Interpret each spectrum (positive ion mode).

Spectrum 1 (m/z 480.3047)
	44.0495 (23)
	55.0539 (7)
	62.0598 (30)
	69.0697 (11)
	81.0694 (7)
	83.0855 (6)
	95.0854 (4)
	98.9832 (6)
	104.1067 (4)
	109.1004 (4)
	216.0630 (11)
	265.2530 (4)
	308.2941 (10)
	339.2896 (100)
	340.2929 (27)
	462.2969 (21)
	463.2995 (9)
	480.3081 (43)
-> Fragments: 462.2969 C23H45NO6P+, 339.2896 C21H39O3+, 62.0598 C2H8NO+, 44.0495 C2H6N+. Fragments are those of a lysophosphatidylethanolamine. Mass fits LPE 18:1, C23H46NO7P, as [M+H]+. Eluted at 530 s.

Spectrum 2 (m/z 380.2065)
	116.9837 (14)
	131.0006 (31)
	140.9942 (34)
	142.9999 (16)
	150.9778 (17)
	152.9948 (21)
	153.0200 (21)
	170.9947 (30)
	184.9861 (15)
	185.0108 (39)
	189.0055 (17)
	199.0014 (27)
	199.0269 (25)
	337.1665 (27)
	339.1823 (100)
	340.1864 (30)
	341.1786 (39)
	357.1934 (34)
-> Not annotated. Eluted at 634 s.

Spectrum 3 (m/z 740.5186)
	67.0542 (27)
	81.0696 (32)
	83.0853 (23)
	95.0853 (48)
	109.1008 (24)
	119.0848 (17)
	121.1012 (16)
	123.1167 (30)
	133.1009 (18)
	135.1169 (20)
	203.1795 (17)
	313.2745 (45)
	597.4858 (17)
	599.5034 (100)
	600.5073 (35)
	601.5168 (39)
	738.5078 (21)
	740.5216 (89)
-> Fragments: 601.5168 C39H69O4+, 599.5034 C39H67O4+, 123.1167 C9H15+, 95.0853 C7H11+, 81.0696 C6H9+, 67.0542 C5H7+. Level 3: PE 36:4 | C41H74NO8P | [M+H]+. Eluted at 878 s.

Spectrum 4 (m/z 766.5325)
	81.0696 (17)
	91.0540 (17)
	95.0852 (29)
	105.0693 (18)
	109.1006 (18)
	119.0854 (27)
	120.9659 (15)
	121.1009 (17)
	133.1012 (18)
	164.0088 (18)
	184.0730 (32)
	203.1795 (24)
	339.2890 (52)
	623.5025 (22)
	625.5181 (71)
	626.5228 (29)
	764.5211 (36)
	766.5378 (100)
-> Fragment formulas: 625.5181 C41H69O4+, 339.2890 C21H39O3+. Ion formula C43H77NO8P+; adduct and structure open. Likely class: Glycerophospholipids. Eluted at 876 s.

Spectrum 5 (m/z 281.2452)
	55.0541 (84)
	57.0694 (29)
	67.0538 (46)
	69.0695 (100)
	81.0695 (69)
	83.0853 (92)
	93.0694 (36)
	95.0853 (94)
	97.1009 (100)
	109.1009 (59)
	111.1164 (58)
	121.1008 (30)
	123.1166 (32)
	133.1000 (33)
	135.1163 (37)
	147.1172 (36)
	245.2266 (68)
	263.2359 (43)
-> Main product ions: 97.1009 C7H13+, 69.0695 C5H9+. Ion formula C18H33O2+; adduct and structure open. Likely class: Fatty Acyls. Eluted at 602 s.

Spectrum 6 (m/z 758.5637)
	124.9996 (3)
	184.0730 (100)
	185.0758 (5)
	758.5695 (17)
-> PC 34:2, C42H80NO8P, [M+H]+; phosphatidylcholine by its class-specific fragments. Eluted at 591 s.

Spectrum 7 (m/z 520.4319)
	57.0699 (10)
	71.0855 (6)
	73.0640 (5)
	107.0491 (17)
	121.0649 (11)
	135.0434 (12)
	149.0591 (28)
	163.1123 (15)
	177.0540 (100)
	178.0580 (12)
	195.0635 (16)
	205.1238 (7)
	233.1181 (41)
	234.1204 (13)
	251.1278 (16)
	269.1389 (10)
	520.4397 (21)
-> Main product ions: 177.0540 C10H9O3+, 149.0591 C9H9O2+. Ion C32H58NO4+, likely [M+NH4]+ of C32H54O4; structure open. Eluted at 742 s.

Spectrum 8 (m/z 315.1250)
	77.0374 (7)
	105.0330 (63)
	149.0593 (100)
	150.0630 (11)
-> No annotation. Eluted at 561 s.

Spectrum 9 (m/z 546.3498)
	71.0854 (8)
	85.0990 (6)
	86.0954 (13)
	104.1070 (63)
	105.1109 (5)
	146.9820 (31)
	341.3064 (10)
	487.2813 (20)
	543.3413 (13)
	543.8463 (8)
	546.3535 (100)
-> Diagnostic: 104.1070 choline. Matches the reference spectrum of LPC 18:0: C26H54NO7P, ion [M+Na]+. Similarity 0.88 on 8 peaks. Eluted at 568 s.

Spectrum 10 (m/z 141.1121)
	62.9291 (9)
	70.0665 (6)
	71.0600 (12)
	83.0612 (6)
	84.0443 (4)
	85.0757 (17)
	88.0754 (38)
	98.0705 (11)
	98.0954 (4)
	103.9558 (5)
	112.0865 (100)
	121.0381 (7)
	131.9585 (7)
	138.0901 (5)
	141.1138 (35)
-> Peaks explained: 112.0865 C5H10N3+, 85.0757 C4H9N2+, 71.0600 C3H7N2+. Ion C6H13N4+, likely [M+H]+ of C6H12N4; structure open. Eluted at 872 s.
Ranked candidates for C6H12N4 [M+H]+: 30% Methenamine, C1N2CN3CN1CN(C2)C3 | 21% 1,3,5,7-tetrazatricyclo[5.1.1.13,5]decane, C1N2CN1CN1CN(C1)C2 | 4% 1,3,5-triazatricyclo[3.3.1.03,7]nonan-7-amine, NC12CN3CN(CN1C3)C2 | 4% 1,2,3,4,5,6,7,8-octahydropyrazino[2,3-b]pyrazine, C1CNC2=C(N1)NCCN2 | 41% other

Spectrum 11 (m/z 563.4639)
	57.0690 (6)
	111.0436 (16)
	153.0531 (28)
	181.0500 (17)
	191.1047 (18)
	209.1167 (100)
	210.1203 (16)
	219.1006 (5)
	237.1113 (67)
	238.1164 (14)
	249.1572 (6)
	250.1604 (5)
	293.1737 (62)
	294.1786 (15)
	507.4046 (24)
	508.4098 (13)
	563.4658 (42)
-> Fragment formulas: 237.1113 C13H17O4+, 209.1167 C12H17O3+. Ion C35H63O5+, likely [M+H]+ of C35H62O5; structure open. Eluted at 759 s.

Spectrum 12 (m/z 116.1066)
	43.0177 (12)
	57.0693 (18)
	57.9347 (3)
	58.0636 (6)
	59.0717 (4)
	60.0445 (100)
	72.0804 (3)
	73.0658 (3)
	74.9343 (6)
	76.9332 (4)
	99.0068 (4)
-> Peaks explained: 60.0445 C2H6NO+, 57.0693 C4H9+. Ion formula C6H14NO+; adduct and structure open. Eluted at 673 s.

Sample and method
Sample origin: Mus musculus
Mass spectrometer: impact II
Method: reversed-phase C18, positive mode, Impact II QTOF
Material: brown adipose tissue
Study: Analysis of dietary 13C6 isotope tracing through untargeted metabolomics - Reversephasepositive part
Tags: Kidney
Accession: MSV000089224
